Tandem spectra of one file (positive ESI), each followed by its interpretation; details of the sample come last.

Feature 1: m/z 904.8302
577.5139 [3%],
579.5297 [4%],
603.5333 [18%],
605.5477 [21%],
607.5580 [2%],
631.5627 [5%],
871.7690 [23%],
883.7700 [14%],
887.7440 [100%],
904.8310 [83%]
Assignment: [M+NH4]+ of TG 54:2, C57H106O6 (rule-based lipid annotation). Only the total of carbons and double bonds is known. Retention 10.8 min.
Assigned peaks: m/z 603.5333 C39H71O4+ | m/z 904.8310 precursor

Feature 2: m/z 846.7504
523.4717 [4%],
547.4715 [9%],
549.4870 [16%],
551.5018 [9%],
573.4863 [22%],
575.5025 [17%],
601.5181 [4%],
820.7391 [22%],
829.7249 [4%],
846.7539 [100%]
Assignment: Composition C53H100NO6+; not identified further. Likely class: Glycerolipids. Retention 10.2 min.
Assigned peaks: m/z 523.4717 C33H63O4+ | m/z 547.4715 C35H63O4+ | m/z 549.4870 C35H65O4+ | m/z 551.5018 C35H67O4+ | m/z 573.4863 C37H65O4+ | m/z 575.5025 C37H67O4+ | m/z 601.5181 C39H69O4+ | m/z 820.7391 C51H98NO6+ (C2H2 lost) | m/z 846.7539 precursor

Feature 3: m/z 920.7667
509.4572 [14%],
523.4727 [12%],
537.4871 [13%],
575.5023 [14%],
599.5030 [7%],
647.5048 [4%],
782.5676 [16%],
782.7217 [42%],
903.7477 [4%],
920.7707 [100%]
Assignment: Composition C59H102NO6+; not identified further. Likely class: Glycerolipids. Retention 10.1 min.
Assigned peaks: m/z 509.4572 C32H61O4+ | m/z 523.4727 C33H63O4+ | m/z 537.4871 C34H65O4+ | m/z 575.5023 C37H67O4+ | m/z 599.5030 C39H67O4+ | m/z 647.5048 C43H67O4+ | m/z 903.7477 C59H99O6+ (NH3 lost) | m/z 920.7707 precursor

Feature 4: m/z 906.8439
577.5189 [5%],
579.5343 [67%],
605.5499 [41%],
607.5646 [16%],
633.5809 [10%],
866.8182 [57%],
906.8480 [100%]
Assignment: Composition C57H112NO6+; not identified further. Likely class: Glycerolipids. Retention 11.0 min.
Assigned peaks: m/z 577.5189 C37H69O4+ | m/z 579.5343 C37H71O4+ | m/z 605.5499 C39H73O4+ | m/z 607.5646 C39H75O4+ | m/z 633.5809 C41H77O4+ | m/z 866.8182 C54H108NO6+ (C3H4 lost) | m/z 906.8480 precursor

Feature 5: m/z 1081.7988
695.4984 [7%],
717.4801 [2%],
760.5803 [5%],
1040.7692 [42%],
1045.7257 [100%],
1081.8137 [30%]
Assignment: No confident match or formula. Retention 9.7 min.

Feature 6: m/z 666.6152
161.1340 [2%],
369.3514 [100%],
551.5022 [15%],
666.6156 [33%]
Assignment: Level 3: CE 18:2 | C45H76O2 | [M+NH4]+. The chain is known only by its carbons and double bonds. Retention 10.8 min.
Assigned peaks: m/z 369.3514 C27H45+ | m/z 666.6156 precursor

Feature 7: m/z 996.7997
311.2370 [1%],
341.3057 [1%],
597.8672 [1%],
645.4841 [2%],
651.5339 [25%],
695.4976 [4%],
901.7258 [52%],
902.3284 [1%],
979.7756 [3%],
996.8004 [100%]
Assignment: Best ion formula, uncertain: C65H106NO6+. Retention 10.2 min.
Assigned peaks: m/z 651.5339 C43H71O4+ | m/z 901.7258 C59H97O6+ (C6H9N lost) | m/z 979.7756 C65H103O6+ (NH3 lost) | m/z 996.8004 precursor

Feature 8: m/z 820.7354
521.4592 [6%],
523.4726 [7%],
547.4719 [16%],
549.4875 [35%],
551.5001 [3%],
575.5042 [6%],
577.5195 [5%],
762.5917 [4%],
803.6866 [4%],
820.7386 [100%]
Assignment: Level 3: TG 48:2 | C51H94O6 | [M+NH4]+. Only the total of carbons and double bonds is known. Co-elutes with scan 2, which gives this ion as a fragment: possibly formed in the source. Retention 10.2 min.
Assigned peaks: m/z 521.4592 C33H61O4+ | m/z 523.4726 C33H63O4+ | m/z 547.4719 C35H63O4+ | m/z 549.4875 C35H65O4+ | m/z 575.5042 C37H67O4+ | m/z 577.5195 C37H69O4+ | m/z 820.7386 precursor

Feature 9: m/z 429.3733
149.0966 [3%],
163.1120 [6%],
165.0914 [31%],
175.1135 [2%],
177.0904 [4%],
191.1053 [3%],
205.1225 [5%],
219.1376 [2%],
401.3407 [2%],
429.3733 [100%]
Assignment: Composition C29H49O2+; not identified further. Likely class: Prenol lipids. Retention 11.6 min.
Assigned peaks: m/z 149.0966 C10H13O+ | m/z 163.1120 C11H15O+ | m/z 165.0914 C10H13O2+ | m/z 205.1225 C13H17O2+ | m/z 219.1376 C14H19O2+ | m/z 401.3407 C27H45O2+ (C2H4 lost) | m/z 429.3733 precursor
Possible structures (probability): Cc1c(C)c2c(c(C)c1O)C=CC(C)(CCCC(C)CCCC(C)CCCC(C)C)O2 as [M+H]+ 0.12 | Tocopherylquinone, CC1=C(C)C(=O)C(CCC(C)(O)CCCC(C)CCCC(C)CCCC(C)C)=C(C)C1=O as [M+H-H2O]+ 0.09 | Cc1c(C)c2c(c(C)c1O)CCC(C)(CCCC(C)CCCC(C)CCCC(C)(C)O)O2 as [M+H-H2O]+ 0.04 | 13-hydroxy-alpha-tocopherol, Cc1c(C)c2c(c(C)c1O)CCC(C)(CCCC(C)CCCC(C)CCCC(C)CO)O2 as [M+H-H2O]+ 0.03 | not listed 0.72

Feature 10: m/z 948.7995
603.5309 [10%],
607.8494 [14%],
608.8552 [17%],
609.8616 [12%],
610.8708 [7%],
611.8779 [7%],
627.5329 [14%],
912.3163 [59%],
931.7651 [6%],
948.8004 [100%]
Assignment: Lipid: TG 58:8 (C61H102O6, [M+NH4]+). Only the total of carbons and double bonds is known. Retention 10.3 min.
Assigned peaks: m/z 627.5329 C41H71O4+ | m/z 948.8004 precursor

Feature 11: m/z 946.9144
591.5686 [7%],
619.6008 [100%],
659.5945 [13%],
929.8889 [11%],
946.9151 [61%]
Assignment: C61H120NO5+; most likely C61H116O5 as [M+NH4]+. No structure assigned. Likely class: Glycerolipids. Retention 11.6 min.
Assigned peaks: m/z 619.6008 C41H79O3+ | m/z 929.8889 C61H117O5+ (NH3 lost) | m/z 946.9151 precursor

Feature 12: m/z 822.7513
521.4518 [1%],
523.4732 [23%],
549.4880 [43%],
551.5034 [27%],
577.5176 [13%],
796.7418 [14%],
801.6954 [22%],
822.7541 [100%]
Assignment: Composition C51H100NO6+; not identified further. Likely class: Glycerolipids. Retention 10.3 min.
Assigned peaks: m/z 523.4732 C33H63O4+ | m/z 549.4880 C35H65O4+ | m/z 551.5034 C35H67O4+ | m/z 577.5176 C37H69O4+ | m/z 796.7418 C49H98NO6+ (C2H2 lost) | m/z 822.7541 precursor

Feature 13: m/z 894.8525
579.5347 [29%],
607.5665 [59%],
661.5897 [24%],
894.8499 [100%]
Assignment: C56H112NO6+; most likely C56H108O6 as [M+NH4]+. No structure assigned. Likely class: Glycerolipids. Retention 11.1 min.
Assigned peaks: m/z 579.5347 C37H71O4+ | m/z 607.5665 C39H75O4+ | m/z 894.8499 precursor

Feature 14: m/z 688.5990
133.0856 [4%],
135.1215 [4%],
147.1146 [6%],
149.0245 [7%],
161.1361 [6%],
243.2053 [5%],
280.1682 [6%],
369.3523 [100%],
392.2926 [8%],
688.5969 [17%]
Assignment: CE 20:5, C47H74O2, [M+NH4]+; cholesteryl ester by its class-specific fragments. The chain is known only by its carbons and double bonds. Retention 10.4 min.
Assigned peaks: m/z 369.3523 C27H45+ | m/z 688.5969 precursor

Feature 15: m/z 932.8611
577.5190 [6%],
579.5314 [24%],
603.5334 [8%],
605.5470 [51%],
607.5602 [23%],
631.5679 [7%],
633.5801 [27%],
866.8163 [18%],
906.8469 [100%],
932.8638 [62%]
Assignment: Composition C59H114NO6+; not identified further. Likely class: Glycerolipids. Retention 11.0 min.
Assigned peaks: m/z 577.5190 C37H69O4+ | m/z 603.5334 C39H71O4+ | m/z 631.5679 C41H75O4+ | m/z 633.5801 C41H77O4+ | m/z 866.8163 C54H108NO6+ (C5H6 lost) | m/z 906.8469 C57H112NO6+ (C2H2 lost) | m/z 932.8638 precursor

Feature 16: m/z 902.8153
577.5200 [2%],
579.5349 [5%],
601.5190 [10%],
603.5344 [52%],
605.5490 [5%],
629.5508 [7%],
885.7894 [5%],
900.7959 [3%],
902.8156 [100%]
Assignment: Lipid: TG 54:3 (C57H104O6, [M+NH4]+). Only the total of carbons and double bonds is known. Retention 10.6 min.
Assigned peaks: m/z 579.5349 C37H71O4+ | m/z 601.5190 C39H69O4+ | m/z 603.5344 C39H71O4+ | m/z 605.5490 C39H73O4+ | m/z 629.5508 C41H73O4+ | m/z 885.7894 C57H105O6+ (NH3 lost) | m/z 902.8156 precursor

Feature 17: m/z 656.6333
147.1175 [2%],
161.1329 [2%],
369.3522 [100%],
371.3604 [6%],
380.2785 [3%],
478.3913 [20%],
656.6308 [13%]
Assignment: [M+NH4]+ of CE 17:0, C44H78O2 (rule-based lipid annotation). Retention 11.1 min.
Assigned peaks: m/z 369.3522 C27H45+ | m/z 656.6308 precursor

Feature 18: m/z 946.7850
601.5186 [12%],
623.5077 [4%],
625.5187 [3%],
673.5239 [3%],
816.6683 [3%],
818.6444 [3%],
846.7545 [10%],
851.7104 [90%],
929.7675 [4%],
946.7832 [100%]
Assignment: Best ion formula, uncertain: C61H104NO6+. Retention 10.2 min.
Assigned peaks: m/z 601.5186 C39H69O4+ | m/z 623.5077 C41H67O4+ | m/z 851.7104 C55H95O6+ (C6H9N lost) | m/z 929.7675 C61H101O6+ (NH3 lost) | m/z 946.7832 precursor

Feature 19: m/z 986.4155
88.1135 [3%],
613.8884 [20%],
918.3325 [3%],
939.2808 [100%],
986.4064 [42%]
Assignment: No confident match or formula. Retention 10.4 min.

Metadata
Organism or sample type: Mus musculus
Sex: male
Time: 1 year old
Method: QTOF positive mode
Material: retinal tissue
Title: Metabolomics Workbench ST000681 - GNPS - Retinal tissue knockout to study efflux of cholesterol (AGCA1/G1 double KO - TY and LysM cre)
